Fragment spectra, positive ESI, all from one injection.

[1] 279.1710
LARGE (over 20%)	86.097 [C5H12N+] / 120.081 [C8H10N+]
MEDIUM (5 to 20%)	166.086 [C9H12NO2+] / 279.170 [C15H23N2O3+ precursor]
SMALL (up to 5%)	132.102 / 233.165 / 261.160
What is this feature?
Putatively H-Leu-Phe-OH (C15H22N2O3, [M+H]+): CC(C)CC(N)C(=O)NC(Cc1ccccc1)C(=O)O Isomers are not excluded. Class: Organic acids and derivatives > Carboxylic acids and derivatives. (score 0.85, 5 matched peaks). RT 3.8 min.

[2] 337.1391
LARGE (over 20%)	162.055 [C9H8NO2+]
MEDIUM (5 to 20%)	144.139 / 178.123 [C11H16NO+] / 291.135 [C15H19N2O4+]
SMALL (up to 5%)	86.097 [C5H12N+] / 160.112
Best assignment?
Tentative composition C16H21N2O6+. Class: Carboxylic acids and derivatives. (p = 0.61). RT 3.8 min.

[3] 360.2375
LARGE (over 20%)	128.071 [C6H10NO2+] / 156.066 [C7H10NO3+] / 174.076 [C7H12NO4+] / 263.139 / 342.227 [C18H32NO5+] / 360.237 [C18H34NO6+ precursor]
MEDIUM (5 to 20%)	86.097 [C5H12N+] / 101.060 [C5H9O2+] / 296.205 / 324.217 [C18H30NO4+]
Identity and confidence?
Composition C18H34NO6+; not identified further. (p = 0.96). RT 3.8 min.

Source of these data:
Organism or sample type: Mus musculus
Mass spectrometer: Q Exactive
Preparation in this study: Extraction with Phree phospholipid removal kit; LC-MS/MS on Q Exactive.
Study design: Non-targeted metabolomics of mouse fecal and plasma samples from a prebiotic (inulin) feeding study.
Material: feces
Treatment: inulin prebiotic
Extract: Phree phospholipid removal kit
Title: Plasma and Fecal Samples
Accession: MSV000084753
